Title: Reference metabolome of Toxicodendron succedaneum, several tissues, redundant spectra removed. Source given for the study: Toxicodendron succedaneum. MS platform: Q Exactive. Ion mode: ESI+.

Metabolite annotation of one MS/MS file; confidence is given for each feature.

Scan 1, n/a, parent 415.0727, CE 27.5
>50%: 355.051 [C19H10F3N2S+] 245.051
20-50%: 373.062 [C19H12F3N2OS+] 211.009 101.009 185.030 [C11H7NS+•] 119.019
5-20%: 153.018 [C5H7F2OS+] 145.035 271.031
Result: C21H14F3N2O2S+ fits the precursor and fragments; [M+H]+ of C21H13F3N2O2S. Structure not assigned.

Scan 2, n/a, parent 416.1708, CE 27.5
>50%: 177.091 [C11H13O2+]
20-50%: 147.081 [C10H11O+] 137.060 [C8H9O2+] 203.070 [C12H11O3+] 179.070 [C10H11O3+] 175.076 [C11H11O2+]
5-20%: 136.076 [C8H10NO+] 119.049 [C8H7O+] 91.055 [C7H7+] 159.081 [C11H11O+]
Result: Best ion formula, uncertain: C22H26NO7+. Confidence 0.83.

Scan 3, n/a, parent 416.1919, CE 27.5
>50%: 133.101 [C10H13+]
20-50%: 105.070 [C8H9+]
<5%: 91.055 [C7H7+] 85.029 131.086
Result: C19H30NO9+; most likely C19H26O9 as [M+NH4]+. No structure assigned. Confidence 0.97.
Possible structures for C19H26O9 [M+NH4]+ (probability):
- CC(C)c1ccc(COC2OC(COC(=O)CC(=O)O)C(O)C(O)C2O)cc1 (in silico) (16%)
- something else (84%)

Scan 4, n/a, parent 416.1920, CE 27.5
>50%: 133.101 [C10H13+] 85.029 [C4H5O2+] 105.070 [C8H9+] 127.039 [C6H7O3+]
20-50%: 105.019 [C3H5O4+] 87.008 [C3H3O3+] 69.034 [C4H5O+] 145.050 [C6H9O4+] 109.029 [C6H5O2+] 97.029 [C5H5O2+]
Result: C19H30NO9+; most likely C19H26O9 as [M+NH4]+. No structure assigned. Confidence 1.00.

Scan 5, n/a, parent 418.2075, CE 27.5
>50%: 85.029 [C4H5O2+] 93.070 [C7H9+] 135.117 [C10H15+] 107.086 [C8H11+] 127.039 [C6H7O3+]
20-50%: 69.034 [C4H5O+] 105.070 [C8H9+] 97.029 [C5H5O2+] 81.071 [C6H9+] 87.008 [C3H3O3+]
Result: C19H32NO9+; most likely C19H28O9 as [M+NH4]+. No structure assigned. Class: Prenol lipids. Confidence 0.92.

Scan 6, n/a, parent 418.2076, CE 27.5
>50%: 135.117 [C10H15+] 85.029 [C4H5O2+] 93.071 [C7H9+]
20-50%: 127.039 [C6H7O3+] 107.086 [C8H11+] 105.019 [C3H5O4+] 79.055 [C6H7+] 87.008 [C3H3O3+] 145.050 [C6H9O4+] 69.034 [C4H5O+]
Result: C19H32NO9+; most likely C19H28O9 as [M+NH4]+. No structure assigned. Class: Prenol lipids. Confidence 0.95.

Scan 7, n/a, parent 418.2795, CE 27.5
>50%: 211.169 [C13H23O2+] 135.117 [C10H15+] 109.102 [C8H13+] 193.159 [C13H21O+] 167.070 [C9H11O3+]
20-50%: 168.074 175.148 [C13H19+] 119.086 [C9H11+]
5-20%: 107.086 [C8H11+] 81.070 [C6H9+]
Result: C21H40NO7+; most likely C21H36O7 as [M+NH4]+. No structure assigned. Class: Fatty Acyls. Confidence 0.97.

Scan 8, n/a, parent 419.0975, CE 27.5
>50%: 287.055 [C15H11O6+]
5-20%: 73.029 [C3H5O2+]
<5%: 153.018 [C7H5O4+] 121.029 [C7H5O2+] 288.059 165.018 [C8H5O4+] 213.055 [C13H9O3+]
Result: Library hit: Kaempferol-3-O-arabinoside; C20H18O10; [M+H]+; O=c1c(OC2OCC(O)C(O)C2O)c(-c2ccc(O)cc2)oc2cc(O)cc(O)c12. Regioisomers cannot be ruled out by MS2. Compound class: Phenylpropanoids and polyketides > Flavonoids.

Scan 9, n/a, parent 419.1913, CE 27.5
>50%: 153.128 [C10H17O+] 85.029 [C4H5O2+] 95.086 [C7H11+] 113.096 [C7H13O+] 127.039 [C6H7O3+]
20-50%: 69.034 [C4H5O+] 81.034 [C5H5O+] 109.029 [C6H5O2+] 87.008 [C3H3O3+] 159.029 [C6H7O5+]
Result: The ion is C19H31O10+. Confidence 0.98.

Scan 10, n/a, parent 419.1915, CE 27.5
>50%: 153.128 [C10H17O+]
20-50%: 85.029 [C4H5O2+] 127.039 [C6H7O3+] 95.086 [C7H11+] 69.034 [C4H5O+] 109.029 [C6H5O2+] 81.034 [C5H5O+] 87.008 [C3H3O3+]
5-20%: 171.138 [C10H19O2+] 159.029 [C6H7O5+]
Result: The ion is C19H31O10+. Confidence 0.98.

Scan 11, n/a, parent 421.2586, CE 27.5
>50%: 329.211 [C21H29O3+] 421.259 [C24H37O6+ (precursor)] 67.055 [C5H7+] 95.050 [C6H7O+] 91.055 [C7H7+]
20-50%: 403.248 [C24H35O5+] 81.071 [C6H9+] 79.055 [C6H7+] 93.070 [C7H9+] 81.034 [C5H5O+]
Result: The ion is C24H37O6+. Confidence 0.99.

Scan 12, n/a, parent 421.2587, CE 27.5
>50%: 67.055 [C5H7+] 421.259 [C24H37O6+ (precursor)] 329.211 [C21H29O3+] 91.055 [C7H7+] 95.050 [C6H7O+] 109.102 [C8H13+]
20-50%: 81.071 [C6H9+] 79.055 [C6H7+] 403.248 [C24H35O5+] 93.071 [C7H9+]
Result: The ion is C24H37O6+. Confidence 0.99.

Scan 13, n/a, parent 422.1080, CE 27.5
>50%: 124.040 [C6H6NO2+] 106.029 [C6H4NO+] 137.023 [C7H5O3+]
20-50%: 250.071 [C12H12NO5+] 268.082 [C12H14NO6+] 81.034 [C5H5O+] 78.035 [C5H4N+] 404.097 [C19H18NO9+]
5-20%: 109.029 [C6H5O2+] 422.107 [C19H20NO10+ (precursor)]
Result: C19H20NO10+; most likely C19H19NO10 as [M+H]+. No structure assigned. Confidence 0.98.

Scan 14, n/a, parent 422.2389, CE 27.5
>50%: 225.149 [C13H21O3+]
20-50%: 99.045 [C5H7O2+]
5-20%: 107.086 [C8H11+] 183.139 [C11H19O2+] 167.107 [C10H15O2+] 71.050 [C4H7O+] 74.097 109.065 [C7H9O+] 123.081 [C8H11O+] 81.071 [C6H9+]
Result: C19H36NO9+; most likely C19H32O9 as [M+NH4]+. No structure assigned. Confidence 0.96.

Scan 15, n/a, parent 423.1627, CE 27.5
>50%: 423.162 [C19H28NaO9+ (precursor)]
5-20%: 379.173 [C18H28NaO7+]
<5%: 245.063 [C8H14NaO7+] 289.053 [C9H14NaO9+] 107.086 [C8H11+] 93.070 [C7H9+] 337.162 [C16H26NaO6+] 81.070 [C6H9+] 91.055 [C7H7+] 135.117 [C10H15+]
Result: C19H28NaO9+; most likely C19H28O9 as [M+Na]+. No structure assigned. Confidence 0.95.

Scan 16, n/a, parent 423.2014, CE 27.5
>50%: 97.029 [C5H5O2+] 135.117 [C10H15+] 109.102 [C8H13+] 127.039 [C6H7O3+] 193.159 [C13H21O+]
20-50%: 109.029 [C6H5O2+] 175.148 [C13H19+] 119.086 [C9H11+] 81.034 [C5H5O+] 95.086 [C7H11+]
Result: The ion is C22H31O8+. Confidence 0.99.

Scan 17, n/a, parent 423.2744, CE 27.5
>50%: 67.055 [C5H7+] 109.102 [C8H13+]
20-50%: 81.071 [C6H9+] 423.275 [C24H39O6+ (precursor)] 93.071 [C7H9+] 79.055 [C6H7+]
5-20%: 173.117 [C9H17O3+] 149.133 [C11H17+] 55.055 [C4H7+] 107.086 [C8H11+]
Result: The ion is C24H39O6+. Confidence 0.99.

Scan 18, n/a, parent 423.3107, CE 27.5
>50%: 423.312 [C25H43O5+ (precursor)]
20-50%: 123.081 [C8H11O+] 179.143 [C12H19O+] 331.263 [C22H35O2+] 67.055 [C5H7+] 81.071 [C6H9+] 95.086 [C7H11+]
5-20%: 109.102 [C8H13+] 69.071 [C5H9+] 93.071 [C7H9+]
Result: C25H43O5+; most likely C25H42O5 as [M+H]+. No structure assigned. Confidence 0.82.
Possible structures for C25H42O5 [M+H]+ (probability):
- CCCCCc1oc(C=CCCCCCCCCC(=O)OCC(O)CO)c(C)c1C (in silico) (16%)
- something else (84%)

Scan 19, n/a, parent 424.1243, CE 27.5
>50%: 153.018 [C7H5O4+]
20-50%: 110.061 [C6H8NO+]
5-20%: 200.071 [C12H10NO2+] 172.076 [C11H10NO+] 81.034 [C5H5O+] 171.029 [C7H7O5+] 297.061 [C13H13O8+] 143.034 [C6H7O4+]
<5%: 109.029 [C6H5O2+] 127.039 [C6H7O3+]
Result: The ion is C19H22NO10+. Confidence 1.00.

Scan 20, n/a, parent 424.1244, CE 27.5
>50%: 110.061 [C6H8NO+]
20-50%: 153.018 [C7H5O4+]
<5%: 81.034 424.122 [C19H22NO10+ (precursor)] 92.050 297.060 143.034 85.029 109.029
Result: C19H22NO10+; most likely C19H21NO10 as [M+H]+. No structure assigned. Confidence 0.98.

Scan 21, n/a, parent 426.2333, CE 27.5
>50%: 85.029 [C4H5O2+] 71.050 [C4H7O+]
20-50%: 129.055 [C6H9O3+] 147.065 [C6H11O4+]
5-20%: 57.034 [C3H5O+] 97.029 [C5H5O2+] 83.050 [C5H7O+] 229.143 [C12H21O4+] 164.092 [C6H14NO4+] 145.049 [C6H9O4+]
Result: C18H36NO10+; most likely C18H32O10 as [M+NH4]+. No structure assigned. Class: Fatty Acyls. Confidence 0.98.
Possible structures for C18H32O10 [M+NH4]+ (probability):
- CCC=CCCOC1OC(COC2OC(C)C(O)C(O)C2O)C(O)C(O)C1O (17%)
- something else (83%)

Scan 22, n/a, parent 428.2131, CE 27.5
>50%: 163.133 [C8H19O3+]
20-50%: 85.029 [C4H5O2+] 107.071 [C4H11O3+] 89.060 [C4H9O2+]
5-20%: 127.039 [C6H7O3+] 97.029 [C5H5O2+] 87.008 [C3H3O3+] 101.097 [C6H13O+] 69.034 [C4H5O+] 109.029 [C6H5O2+]
Result: C17H34NO11+; most likely C17H30O11 as [M+NH4]+. No structure assigned. Class: Organooxygen compounds. Confidence 0.99.
Possible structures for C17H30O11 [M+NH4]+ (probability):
- CCCCOCCOCCOC1OC(COC(=O)CC(=O)O)C(O)C(O)C1O (in silico) (22%)
- something else (78%)

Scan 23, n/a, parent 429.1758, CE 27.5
>50%: 163.112 [C11H15O+]
20-50%: 85.029 [C4H5O2+] 127.039 [C6H7O3+] 69.034 [C4H5O+] 81.034 [C5H5O+] 109.029 [C6H5O2+]
5-20%: 87.008 [C3H3O3+] 97.029 [C5H5O2+] 95.050 [C6H7O+] 159.029 [C6H7O5+]
Result: C20H29O10+; most likely C20H28O10 as [M+H]+. No structure assigned. Confidence 0.93.

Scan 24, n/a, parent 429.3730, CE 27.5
>50%: 165.091 [C10H13O2+]
20-50%: 429.373 [C29H49O2+ (precursor)] 163.112 [C11H15O+]
5-20%: 57.071 [C4H9+] 149.096 [C10H13O+] 177.091 [C11H13O2+] 137.096 [C9H13O+] 71.086 [C5H11+] 191.107 [C12H15O2+] 205.122 [C13H17O2+]
Result: The ion is C29H49O2+. Class: Prenol lipids. Confidence 0.99.
Possible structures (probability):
- Cc1c(C)c2c(c(C)c1O)C=CC(C)(CCCC(C)CCCC(C)CCCC(C)C)O2 as [M+H]+ (12%)
- Tocopherylquinone, CC1=C(C)C(=O)C(CCC(C)(O)CCCC(C)CCCC(C)CCCC(C)C)=C(C)C1=O as [M+H-H2O]+ (9%)
- Cc1c(C)c2c(c(C)c1O)CCC(C)(CCCC(C)CCCC(C)CCCC(C)(C)O)O2 as [M+H-H2O]+ (4%)
- 13-hydroxy-alpha-tocopherol, Cc1c(C)c2c(c(C)c1O)CCC(C)(CCCC(C)CCCC(C)CCCC(C)CO)O2 as [M+H-H2O]+ (3%)
- something else (72%)

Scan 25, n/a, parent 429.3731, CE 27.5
>50%: 165.091 [C10H13O2+]
20-50%: 429.374 [C29H49O2+ (precursor)]
5-20%: 163.112 [C11H15O+] 57.071 [C4H9+] 149.096 [C10H13O+] 177.091 [C11H13O2+] 137.096 [C9H13O+] 71.086 [C5H11+] 205.123 [C13H17O2+] 191.107 [C12H15O2+]
Result: The ion is C29H49O2+. Class: Prenol lipids. Confidence 0.98.
Possible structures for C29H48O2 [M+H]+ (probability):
- Cc1c(C)c2c(c(C)c1O)CCC(C)(C=CCC(C)CCCC(C)CCCC(C)C)O2 (26%)
- something else (74%)

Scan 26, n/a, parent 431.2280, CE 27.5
>50%: 81.071 [C6H9+] 269.175 [C15H25O4+] 67.055 [C5H7+] 149.133 [C11H17+] 93.070 [C7H9+] 61.029 [C2H5O2+]
20-50%: 85.029 [C4H5O2+] 195.138 [C12H19O2+] 97.029 [C5H5O2+] 79.055 [C6H7+]
Result: The ion is C21H35O9+. Confidence 0.95.

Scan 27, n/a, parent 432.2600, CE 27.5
>50%: 207.138 [C13H19O2+] 95.086 [C7H11+]
20-50%: 149.096 [C10H13O+] 123.081 [C8H11O+]
5-20%: 86.097 119.086 [C9H11+] 89.060 [C4H9O2+] 189.128 [C13H17O+] 67.055 [C5H7+] 135.117 [C10H15+]
Result: C21H38NO8+; most likely C21H34O8 as [M+NH4]+. No structure assigned. Confidence 0.92.

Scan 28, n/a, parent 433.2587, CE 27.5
>50%: 341.211 [C22H29O3+] 433.259 [C25H37O6+ (precursor)]
20-50%: 79.055 [C6H7+] 91.055 [C7H7+] 67.055 [C5H7+] 93.071 [C7H9+] 415.248 [C25H35O5+] 55.055 [C4H7+] 95.050 [C6H7O+] 81.071 [C6H9+]
Result: The ion is C25H37O6+. Confidence 1.00.

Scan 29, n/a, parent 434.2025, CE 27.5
>50%: 85.029 [C4H5O2+] 127.039 [C6H7O3+] 151.112 [C10H15O+]
20-50%: 181.050 [C9H9O4+] 105.019 [C3H5O4+] 97.029 [C5H5O2+] 87.008 [C3H3O3+] 145.050 [C6H9O4+] 69.034 [C4H5O+] 81.034 [C5H5O+]
Result: C19H32NO10+; most likely C19H28O10 as [M+NH4]+. No structure assigned. Class: Prenol lipids. Confidence 0.95.

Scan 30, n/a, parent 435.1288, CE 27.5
>50%: 85.029 [C4H5O2+] 107.050 [C7H7O+]
20-50%: 71.050 [C4H7O+] 139.039 [C7H7O3+] 119.049 [C8H7O+] 273.076 [C15H13O5+] 129.055 [C6H9O3+] 123.044 [C7H7O2+]
5-20%: 147.044 [C9H7O2+] 303.013
Result: The ion is C21H23O10+. Confidence 1.00.
Possible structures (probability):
- Leucopelargonidin 3-O-glucoside, OCC1OC(OC2C(O)c3c(O)cc(O)cc3OC2c2ccc(O)cc2)C(O)C(O)C1O as [M+H-H2O]+ (11%)
- OCC1OC(OC2=Cc3c(O)cc(O)cc3OC2c2ccc(O)cc2)C(O)C(O)C1O as [M+H]+ (3%)
- something else (86%)

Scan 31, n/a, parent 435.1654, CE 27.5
>50%: 181.050 [C9H9O4+] 233.081 [C13H13O4+]
20-50%: 167.070 [C9H11O3+] 153.018 [C7H5O4+] 417.155 [C22H25O8+] 273.076 [C15H13O5+] 107.050 [C7H7O+]
5-20%: 121.029 [C7H5O2+] 147.044 [C9H7O2+] 172.052 [C11H8O2+•]
Result: C22H27O9+; most likely C22H26O9 as [M+H]+. No structure assigned. Class: Furanoid lignans. Confidence 0.98.
Possible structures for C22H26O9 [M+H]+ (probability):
- Ciwujiatone, COc1cc(C(=O)C2COC(c3cc(OC)c(O)c(OC)c3)C2CO)cc(OC)c1O (49%)
- something else (51%)

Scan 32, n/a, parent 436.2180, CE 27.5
>50%: 135.117 [C10H15+]
20-50%: 93.071 [C7H9+] 85.029 [C4H5O2+] 127.039 [C6H7O3+] 105.019 [C3H5O4+] 107.086 [C8H11+] 97.029 [C5H5O2+] 87.008 [C3H3O3+] 145.050 [C6H9O4+] 79.055 [C6H7+]
Result: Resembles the [M+NH4]+ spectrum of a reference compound (CC1(C)C2CC=C(COC3OC(COC4OCC(O)(CO)C4O)C(O)C(O)C3O)C1C2, m/z 464.2490); the precursor differs by -C2H4. Likely C19H30O10, observed as [M+NH4]+. The link is tentative.

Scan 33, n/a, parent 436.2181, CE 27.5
>50%: 93.070 [C7H9+] 135.117 [C10H15+] 107.086 [C8H11+]
20-50%: 81.071 [C6H9+] 85.029 [C4H5O2+] 95.086 [C7H11+] 127.039 [C6H7O3+] 137.132 [C10H17+] 91.055 [C7H7+] 69.034 [C4H5O+]
Result: C19H34NO10+; most likely C19H30O10 as [M+NH4]+. No structure assigned. Confidence 0.96.
Possible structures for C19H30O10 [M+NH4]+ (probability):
- CC(C)C1=CC(OC2OC(COC(=O)CC(=O)O)C(O)C(O)C2O)C(C)(O)CC1 (10%)
- CC(C)C1=C(OC2OC(COC(=O)CC(=O)O)C(O)C(O)C2O)CC(C)(O)CC1 (4%)
- something else (86%)

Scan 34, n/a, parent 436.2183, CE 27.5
>50%: 135.117 [C10H15+]
20-50%: 93.070 [C7H9+] 107.086 [C8H11+] 85.029 [C4H5O2+] 127.039 [C6H7O3+] 79.055 [C6H7+]
5-20%: 97.029 [C5H5O2+] 105.019 [C3H5O4+] 81.034 [C5H5O+] 145.050 [C6H9O4+]
Result: C19H34NO10+; most likely C19H30O10 as [M+NH4]+. No structure assigned. Confidence 0.97.
Possible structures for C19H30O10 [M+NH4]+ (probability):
- CC(C)C1=CC(OC2OC(COC(=O)CC(=O)O)C(O)C(O)C2O)C(C)(O)CC1 (11%)
- CC(C)C1=C(OC2OC(COC(=O)CC(=O)O)C(O)C(O)C2O)CC(C)(O)CC1 (4%)
- something else (85%)

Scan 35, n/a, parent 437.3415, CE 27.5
>50%: 437.342 [C30H45O2+ (precursor)]
5-20%: 173.133 [C13H17+]
<5%: 95.086 [C7H11+] 145.101 [C11H13+] 187.148 [C14H19+] 109.102 [C8H13+] 107.086 [C8H11+] 81.071 [C6H9+] 121.102 [C9H13+] 119.086 [C9H11+]
Result: The ion is C30H45O2+. Class: Prenol lipids. Confidence 1.00.

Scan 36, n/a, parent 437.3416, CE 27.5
>50%: 437.342 [C30H45O2+ (precursor)]
5-20%: 173.132 [C13H17+]
<5%: 95.086 [C7H11+] 107.086 [C8H11+] 145.101 [C11H13+] 109.102 [C8H13+] 187.148 [C14H19+] 81.071 [C6H9+] 119.086 [C9H11+] 67.055 [C5H7+]
Result: The ion is C30H45O2+. Class: Prenol lipids. Confidence 1.00.

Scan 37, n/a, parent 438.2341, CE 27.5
>50%: 99.081 [C6H11O+] 173.154 [C10H21O2+]
20-50%: 71.086 [C5H11+]
5-20%: 85.029 [C4H5O2+] 129.128 [C8H17O+] 127.039 [C6H7O3+] 97.029 [C5H5O2+] 87.008 [C3H3O3+] 81.034 [C5H5O+] 69.034 [C4H5O+]
Result: C19H36NO10+; most likely C19H32O10 as [M+NH4]+. No structure assigned. Confidence 0.98.

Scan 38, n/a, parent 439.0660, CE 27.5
>50%: 287.055 [C15H11O6+]
20-50%: 439.066 [C22H15O10+ (precursor)] 153.018 [C7H5O4+]
<5%: 155.143 121.029 137.024 165.018 288.059 156.147 213.055
Result: The ion is C22H15O10+. Class: Flavonoids. Confidence 0.94.
